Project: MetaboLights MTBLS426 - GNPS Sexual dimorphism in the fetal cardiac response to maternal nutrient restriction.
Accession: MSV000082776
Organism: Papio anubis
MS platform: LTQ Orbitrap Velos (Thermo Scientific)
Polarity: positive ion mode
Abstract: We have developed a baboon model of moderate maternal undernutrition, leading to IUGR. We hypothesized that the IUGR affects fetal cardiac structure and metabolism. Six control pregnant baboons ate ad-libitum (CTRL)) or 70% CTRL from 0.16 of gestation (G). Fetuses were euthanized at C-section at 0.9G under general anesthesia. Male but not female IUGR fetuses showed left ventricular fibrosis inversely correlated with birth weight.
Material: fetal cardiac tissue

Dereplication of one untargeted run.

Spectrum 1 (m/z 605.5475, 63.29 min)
605.5504 100 precursor
267.2681 7 C18H35O+
265.2525 16 C18H33O+
247.2419 6 C18H31+
151.1480 4 C11H19+
149.1324 8 C11H17+
137.1324 7 C10H17+
135.1167 12 C10H15+
123.1167 15 C9H15+
121.1011 11 C9H13+
111.1166 11 C8H15+
109.1009 27 C8H13+
97.1009 19 C7H13+
95.0852 37 C7H11+
-> Composition C39H73O4+; not identified further.

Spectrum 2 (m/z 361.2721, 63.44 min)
361.2732 100 precursor
269.2259 29 C20H29+ (C3H8O3 lost)
203.1789 26 C15H23+
147.1166 18 C11H15+
133.1010 31 C10H13+
131.0853 21 C10H11+
129.0544 38 C6H9O3+
121.1010 27 C9H13+
119.0852 46 C9H11+
107.0851 23 C8H11+
105.0695 28 C8H9+
95.0851 37 C7H11+
93.0694 32 C7H9+
91.0537 30 C7H7+
-> Composition C23H37O3+; not identified further.

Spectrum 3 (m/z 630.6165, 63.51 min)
282.2787 20 C18H36NO+
264.2682 100 C18H34N+
252.2682 12 C17H34N+
-> Composition C42H80NO2+; not identified further.

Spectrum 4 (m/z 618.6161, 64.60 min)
282.2788 21 C18H36NO+
264.2682 100 C18H34N+
252.2683 13 C17H34N+
-> [M+H-H2O]+ of Cer 18:1;O2/23:0, C41H81NO3 (rule-based lipid annotation).

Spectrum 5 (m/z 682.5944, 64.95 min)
577.5180 38 C37H69O4+
409.3307 100 C25H45O4+
383.3149 84 C23H43O4+
265.2522 33 C18H33O+
247.2416 15 C18H31+
239.2365 16 C16H31O+
149.1323 14 C11H17+
135.1166 29 C10H15+
123.1166 20 C9H15+
121.1010 30 C9H13+
111.1166 14 C8H15+
109.1009 40 C8H13+
97.1008 25 C7H13+
95.0851 58 C7H11+
-> C41H80NO6+; most likely C41H76O6 as [M+NH4]+. No structure assigned.

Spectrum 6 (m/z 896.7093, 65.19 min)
186.0777 11
185.0766 18
184.0730 100 C5H15NO4P+
-> phosphatidylcholine; PC 44:3; C52H98NO8P; [M+H]+.

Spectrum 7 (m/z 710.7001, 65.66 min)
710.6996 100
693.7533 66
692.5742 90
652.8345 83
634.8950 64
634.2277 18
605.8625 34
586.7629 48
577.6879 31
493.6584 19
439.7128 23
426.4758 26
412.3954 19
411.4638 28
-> No annotation.

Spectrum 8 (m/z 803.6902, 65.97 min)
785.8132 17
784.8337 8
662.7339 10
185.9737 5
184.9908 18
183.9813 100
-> Unassigned.

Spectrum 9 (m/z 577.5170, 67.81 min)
577.5143 10 precursor
264.2683 7
247.2416 7 C18H31+
149.1323 13 C11H17+
137.1323 10 C10H17+
135.1166 31 C10H15+
123.1166 25 C9H15+
121.1009 36 C9H13+
111.1165 13 C8H15+
109.1008 62 C8H13+
107.0851 14 C8H11+
97.1008 40 C7H13+
95.0851 100 C7H11+
93.0695 16 C7H9+
-> Composition C37H69O4+; not identified further. Class: Glycerolipids.

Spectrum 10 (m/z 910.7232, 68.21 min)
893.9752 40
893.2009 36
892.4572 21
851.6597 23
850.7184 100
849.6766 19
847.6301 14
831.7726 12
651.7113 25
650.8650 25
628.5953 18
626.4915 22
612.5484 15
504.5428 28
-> No annotation.

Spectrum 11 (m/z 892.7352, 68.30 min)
621.4869 45 C41H65O4+
573.4869 13 C37H65O4+
547.4709 100 C35H63O4+
311.2583 18 C19H35O3+
237.2209 27 C16H29O+
184.0730 25
135.1166 25 C10H15+
131.0853 13 C10H11+
121.1010 28 C9H13+
109.1009 17 C8H13+
107.0852 13 C8H11+
95.0852 25 C7H11+
93.0695 15 C7H9+
91.0538 13 C7H7+
-> Level 3: TG 54:8 | C57H94O6 | [M+NH4]+.

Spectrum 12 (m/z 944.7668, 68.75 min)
647.5030 54 C43H67O4+
599.5026 100 C39H67O4+
337.2736 17 C21H37O3+
263.2367 26 C18H31O+
133.1012 20 C10H13+
123.1166 16 C9H15+
121.1010 20 C9H13+
119.0854 18 C9H11+
109.1009 25 C8H13+
107.0853 17 C8H11+
105.0696 16 C8H9+
95.0852 38 C7H11+
93.0695 20 C7H9+
91.0538 19 C7H7+
-> triacylglycerol; TG 58:10; C61H98O6; [M+NH4]+. Only the total of carbons and double bonds is known.

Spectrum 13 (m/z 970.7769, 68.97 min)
625.5146 100 C41H69O4+
624.5059 45
145.1010 34 C11H13+
133.1011 36 C10H13+
131.0854 46 C10H11+
121.1010 32 C9H13+
119.0853 37 C9H11+
117.0697 30 C9H9+
109.1009 33 C8H13+
107.0853 28 C8H11+
105.0696 36 C8H9+
95.0852 52 C7H11+
93.0695 41 C7H9+
91.0538 50 C7H7+
-> Level 3: TG 60:11 | C63H100O6 | [M+NH4]+. Only the total of carbons and double bonds is known.

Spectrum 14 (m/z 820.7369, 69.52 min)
576.5070 29 C37H68O4+•
575.5032 12 C37H67O4+
550.4913 100
549.4874 48 C35H65O4+
548.4756 44
547.4721 20 C35H63O4+
522.4595 34
521.4567 20 C33H61O4+
237.2212 15 C16H29O+
135.1168 10 C10H15+
123.1167 8 C9H15+
121.1012 10 C9H13+
109.1010 10 C8H13+
95.0853 15 C7H11+
-> Level 3: TG 48:2 | C51H94O6 | [M+NH4]+. Only the total of carbons and double bonds is known.

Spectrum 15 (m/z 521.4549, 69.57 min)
521.4561 100 precursor
237.2211 11 C16H29O+
219.2106 7 C16H27+
211.2054 11 C14H27O+
149.1324 9 C11H17+
137.1324 9 C10H17+
135.1167 17 C10H15+
123.1166 16 C9H15+
121.1011 18 C9H13+
111.1166 10 C8H15+
109.1009 27 C8H13+
107.0852 5 C8H11+
97.1009 16 C7H13+
95.0852 35 C7H11+
-> Composition C33H61O4+; not identified further. Class: Glycerolipids.

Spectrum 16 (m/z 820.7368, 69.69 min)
577.5176 10 C37H69O4+
575.5031 78 C37H67O4+
549.4869 57 C35H65O4+
547.4714 100 C35H63O4+
523.4714 75 C33H63O4+
521.4561 26 C33H61O4+
263.2365 11 C18H31O+
239.2367 10 C16H31O+
237.2209 8 C16H29O+
211.2054 10 C14H27O+
137.1324 8 C10H17+
123.1166 13 C9H15+
109.1009 18 C8H13+
95.0852 23 C7H11+
-> Level 3: TG 48:2 | C51H94O6 | [M+NH4]+. Only the total of carbons and double bonds is known.

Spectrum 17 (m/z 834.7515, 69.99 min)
589.5177 19 C38H69O4+
575.5031 61 C37H67O4+
563.5029 100 C36H67O4+
561.4874 69 C36H65O4+
549.4870 61 C35H65O4+
537.4866 18 C34H65O4+
535.4714 79 C34H63O4+
237.2211 15 C16H29O+
184.0730 61
135.1167 17 C10H15+
123.1166 14 C9H15+
121.1011 16 C9H13+
109.1009 19 C8H13+
95.0852 24 C7H11+
-> Lipid: TG 49:2 (C52H96O6, [M+NH4]+). Sum composition; the individual chains are not resolved.

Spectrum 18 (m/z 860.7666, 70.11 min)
601.5190 46 C39H69O4+
589.5189 59 C38H69O4+
587.5030 35 C38H67O4+
575.5035 81 C37H67O4+
563.5032 94 C36H67O4+
561.4880 100 C36H65O4+
265.2525 17 C18H33O+
263.2368 14 C18H31O+
251.2367 13 C17H31O+
135.1168 19 C10H15+
123.1167 16 C9H15+
121.1011 21 C9H13+
109.1010 23 C8H13+
95.0852 31 C7H11+
-> [M+NH4]+ of TG 51:3, C54H98O6 (rule-based lipid annotation). Only the total of carbons and double bonds is known.

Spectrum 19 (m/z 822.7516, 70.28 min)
579.5256 14
578.5219 48
577.5180 18 C37H69O4+
552.5063 29
551.4964 39
550.4909 100
549.4871 42 C35H65O4+
525.4785 12
524.4754 44
523.4713 22 C33H63O4+
239.2368 10 C16H31O+
184.0731 19
109.1009 13 C8H13+
95.0852 18 C7H11+
-> triacylglycerol; TG 48:1; C51H96O6; [M+NH4]+. Sum composition; the individual chains are not resolved.

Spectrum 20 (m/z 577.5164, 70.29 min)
577.5181 100 precursor
265.2524 20 C18H33O+
247.2420 10 C18H31+
239.2368 13 C16H31O+
151.1481 7 C11H19+
149.1324 11 C11H17+
137.1324 9 C10H17+
135.1167 23 C10H15+
123.1167 21 C9H15+
121.1011 22 C9H13+
111.1167 11 C8H15+
109.1010 39 C8H13+
97.1009 24 C7H13+
95.0852 55 C7H11+
-> Composition C37H69O4+; not identified further. Class: Glycerolipids.
